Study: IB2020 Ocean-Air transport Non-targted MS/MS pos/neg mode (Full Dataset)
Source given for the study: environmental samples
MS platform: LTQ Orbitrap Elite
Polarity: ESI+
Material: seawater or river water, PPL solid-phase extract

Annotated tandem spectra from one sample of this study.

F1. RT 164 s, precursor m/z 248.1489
88.075 100 C4H10NO+
106.086 55 C4H12NO2+
129.054 11 C6H9O3+
143.070 7 C7H11O3+
161.080 8 C7H13O4+
187.096 28 C9H15O4+
187.132 18 C10H19O3+
216.122 36 C10H18NO4+
230.118 10
248.146 21 C11H22NO5+ (precursor)
Assignment: Ion C11H22NO5+, likely [M+H]+ of C11H21NO5; structure open. Estimated probability 0.96.
Possible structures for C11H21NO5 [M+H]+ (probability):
7-[bis(2-hydroxyethyl)amino]-7-oxoheptanoic acid, O=C(O)CCCCCC(=O)N(CCO)CCO (0.08)
O=C(O)CCCCCC(=O)OCCNCCO (in silico) (0.06)
something else (0.86)

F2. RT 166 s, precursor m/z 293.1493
70.065 5 C4H8N+
130.086 78 C6H12NO2+
136.075 27 C8H10NO+
146.081 7 C6H12NO3+
147.044 4 C9H7O2+
261.123 4
275.107 9
275.139 10
293.150 100 C15H21N2O4+ (precursor)
Assignment: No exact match. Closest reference: tyrosyl-proline, NC(Cc1ccc(O)cc1)C(=O)N1CCCC1C(=O)O ([M+H]+ 279.1339), shifted by +14.0157 (+CH2). Ion C15H21N2O4+, neutral C15H20N2O4. The scaffold is a hypothesis.

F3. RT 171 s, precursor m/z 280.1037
113.023 4 C5H5O3+
136.061 20 C5H6N5+
188.056 31 C8H6N5O+
189.060 2
206.067 7 C8H8N5O2+
220.082 45 C9H10N5O2+
221.086 3
248.076 14 C10H10N5O3+
262.106 2
280.103 100 C11H14N5O4+ (precursor)
Assignment: Ion C11H14N5O4+, likely [M+H]+ of C11H13N5O4; structure open. Estimated probability 0.95.
Possible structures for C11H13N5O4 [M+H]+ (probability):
COC(=O)CC(Nc1ncnc2nc[nH]c12)C(=O)OC (in silico) (0.17)
something else (0.83)

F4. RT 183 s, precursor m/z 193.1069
59.049 17 C3H7O+
103.075 8 C5H11O2+
117.054 100 C5H9O3+
Assignment: Ion C8H17O5+, likely [M+H]+ of C8H16O5; structure open. Estimated probability 0.99.
Possible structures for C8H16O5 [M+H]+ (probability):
2-(2-methoxyethoxy)ethyl 2-methoxyacetate, COCCOCCOC(=O)COC (0.09)
2-(2-methoxyethoxy)ethyl 2-hydroxypropanoate, COCCOCCOC(=O)C(C)O (0.04)
something else (0.87)

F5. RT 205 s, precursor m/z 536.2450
116.070 26 C5H10NO2+
126.055 18 C6H8NO2+
138.054 73 C7H8NO2+
144.065 36 C6H10NO3+
158.080 6 C7H12NO3+
168.065 25 C8H10NO3+
176.091 100 C7H14NO4+
186.075 24 C8H12NO4+
301.138 42 C13H21N2O6+
331.185 18 C15H27N2O6+
Assignment: Ion C22H38N3O12+, likely [M+H]+ of C22H37N3O12; structure open. Estimated probability 0.94.
Possible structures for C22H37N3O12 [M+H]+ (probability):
COC(=O)CCC(NC(=O)C(C)NC(=O)C(C)OC1C(O)C(CO)OC(OC)C1NC(C)=O)C(=O)OC (in silico) (0.15)
something else (0.85)

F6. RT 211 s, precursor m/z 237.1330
59.049 19 C3H7O+
103.075 38 C5H11O2+
117.054 100 C5H9O3+
177.065 4
205.106 10 C9H17O5+
219.082 4
219.101 5
Assignment: Ion C10H21O6+, likely [M+H]+ of C10H20O6; structure open. Estimated probability 0.97.
Possible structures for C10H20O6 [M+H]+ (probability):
methyl 2-[2-[2-(2-methoxyethoxy)ethoxy]ethoxy]acetate, COCCOCCOCCOCC(=O)OC (0.19)
2-methoxyethyl 2-[2-(2-methoxyethoxy)ethoxy]acetate, COCCOCCOCC(=O)OCCOC (0.06)
3-[2-[2-(2-methoxyethoxy)ethoxy]ethoxy]propanoic acid, COCCOCCOCCOCCC(=O)O (0.05)
2-[2-(2-methoxyethoxy)ethoxy]ethyl 2-methoxyacetate, COCCOCCOCCOC(=O)COC (0.03)
something else (0.67)

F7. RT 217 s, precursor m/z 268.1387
90.054 4
117.054 100 C5H9O3+
137.059 10 C8H9O2+
208.096 8
222.111 4
236.090 8
250.106 9
Assignment: Ion C10H22NO7+, likely [M+NH4]+ of C10H18O7; structure open. Likely class: Carboxylic acids and derivatives. Estimated probability 0.96.

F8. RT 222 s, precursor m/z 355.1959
59.049 5 C3H7O+
89.059 23 C4H9O2+
117.054 100 C5H9O3+
133.085 17 C6H13O3+
161.080 5 C7H13O4+
277.117 4
323.124 8
323.159 6
337.139 6
337.182 18
Assignment: Ion C15H31O9+, likely [M+H]+ of C15H30O9; structure open. Estimated probability 0.94.
Possible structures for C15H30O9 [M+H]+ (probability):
COC(=O)COCCOCCOCCOCCOCCOCCO (0.38)
O=C(O)CCOCCOCCOCCOCCOCCOCCO (0.13)
something else (0.49)

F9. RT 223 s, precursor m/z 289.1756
84.044 11 C4H6NO+
86.096 54 C5H12N+
144.065 21 C6H10NO3+
146.117 100 C7H16NO2+
147.121 4
212.127 13 C11H18NO3+
272.148 21 C13H22NO5+
Assignment: Ion C13H25N2O5+, likely [M+H]+ of C13H24N2O5; structure open. Estimated probability 0.99.
Possible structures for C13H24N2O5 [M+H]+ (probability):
COC(=O)C(N)CCC(=O)NC(CC(C)C)C(=O)OC (in silico) (0.13)
something else (0.87)

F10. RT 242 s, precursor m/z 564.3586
87.044 10 C4H7O2+
89.059 94 C4H9O2+
107.070 7 C4H11O3+
131.069 8 C6H11O3+
133.085 100 C6H13O3+
136.075 6
177.111 21 C8H17O4+
182.190 63 C12H24N+
183.193 10
212.201 8
Assignment: The ion is C24H54NO13+. Estimated probability 1.00.

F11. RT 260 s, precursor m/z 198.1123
110.059 3 C6H8NO+
124.075 55 C7H10NO+
138.091 13 C8H12NO+
166.086 16 C9H12NO2+
170.117 3 C9H16NO2+
180.099 2
198.112 100 C10H16NO3+ (precursor)
Assignment: Ion C10H16NO3+, likely [M+H]+ of C10H15NO3; structure open. Estimated probability 0.73.

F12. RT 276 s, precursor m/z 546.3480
87.043 76 C4H7O2+
89.059 69 C4H9O2+
99.043 100 C5H7O2+
117.054 81 C5H9O3+
131.069 68 C6H11O3+
133.085 52 C6H13O3+
161.081 34 C7H13O4+
175.096 29 C8H15O4+
514.185 28
528.241 27
Assignment: Ion C24H52NO12+, likely [M+NH4]+ of C24H48O12; structure open. Estimated probability 0.94.
Possible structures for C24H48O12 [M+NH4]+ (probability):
CCOCCOCCOCCOCCOCCOCCOCCOCCOCCOCCC(=O)OC (0.15)
CC(C)OC(=O)CCOCCOCCOCCOCCOCCOCCOCCOCCOCCO (in silico) (0.03)
something else (0.82)

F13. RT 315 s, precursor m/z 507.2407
287.146 100 C12H24NaO6+
361.803 82
Assignment: Ion C21H40NaO12+, likely [M+Na]+ of C21H40O12; structure open. Another ion of the same compound would help confirm this. Estimated probability 0.92.

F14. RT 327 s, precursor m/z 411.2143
127.072 2
135.080 7 C9H11O+
139.072 6
165.088 3 C6H9N6+
183.098 15 C6H11N6O+
267.137 2
277.140 8 C12H17N6O2+
393.202 5 C21H25N6O2+
394.201 1
411.211 100 C21H27N6O3+ (precursor)
Assignment: Ion C21H27N6O3+, likely [M+H]+ of C21H26N6O3; structure open. Likely class: Benzene and substituted derivatives. Estimated probability 0.91.
Possible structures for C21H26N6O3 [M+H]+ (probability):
CC(C)(c1ccc(O)cc1)c1ccc(OCC(O)CNc2nc(N)nc(N)n2)cc1 (in silico) (0.21)
something else (0.79)

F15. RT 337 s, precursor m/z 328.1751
83.085 9 C6H11+
115.038 8 C5H7O3+
126.091 100 C7H12NO+
196.132 8 C11H18NO2+
214.143 5 C11H20NO3+
224.127 4 C12H18NO3+
236.127 42 C13H18NO3+
250.143 14 C14H20NO3+
278.138 42 C15H20NO4+
296.149 7 C15H22NO5+
Assignment: The ion is C16H26NO6+. Estimated probability 0.96.

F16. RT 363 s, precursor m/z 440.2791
174.126 1 C12H16N+
192.137 1 C12H18NO+
288.195 3 C18H26NO2+
289.196 1
407.137 1
422.268 1 C27H36NO3+
440.278 100 C27H38NO4+ (precursor)
Assignment: The ion is C27H38NO4+. Estimated probability 0.93.
Possible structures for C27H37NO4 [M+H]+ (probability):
CC12CCCC3(CO3)C1CC1C(C2)OC(=O)C1CN1CCC(O)(Cc2ccccc2)CC1 (0.07)
CC1CC2CN3C(CCC4(C)C5(C)CC(=O)OC34CC3(C)C4C=CC(=O)C4CCC35)(C1)O2 (in silico) (0.03)
something else (0.90)

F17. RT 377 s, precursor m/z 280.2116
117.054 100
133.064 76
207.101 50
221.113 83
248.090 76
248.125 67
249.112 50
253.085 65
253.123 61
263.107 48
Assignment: No confident match or formula.

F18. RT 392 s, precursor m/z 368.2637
89.059 16 C4H9O2+
117.054 100 C5H9O3+
118.058 8
145.122 16 C8H17O2+
159.116 9 C12H15+
161.081 12 C7H13O4+
267.142 8 C11H23O7+
309.109 8
309.149 10
351.158 9
Assignment: Ion C17H38NO7+, likely [M+NH4]+ of C17H34O7; structure open. Estimated probability 0.96.
Possible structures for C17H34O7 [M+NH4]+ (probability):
CCCCOCCOCCOCCOCCOCCC(=O)OCC (0.32)
CCCCCCOCCOCCOCCOCCOCC(=O)OC (0.20)
something else (0.48)

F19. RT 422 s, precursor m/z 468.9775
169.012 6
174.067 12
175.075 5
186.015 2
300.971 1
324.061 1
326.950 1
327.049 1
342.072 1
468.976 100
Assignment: No annotation.

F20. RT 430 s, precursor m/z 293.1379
141.054 20 C7H9O3+
165.054 45 C9H9O3+
193.049 9 C10H9O4+
215.106 40 C14H15O2+
219.101 13 C13H15O3+
233.117 60 C14H17O3+
243.101 53 C15H15O3+
261.112 100 C15H17O4+
275.127 15 C16H19O4+
293.136 33 C16H21O5+ (precursor)
Assignment: The ion is C16H21O5+. Estimated probability 1.00.
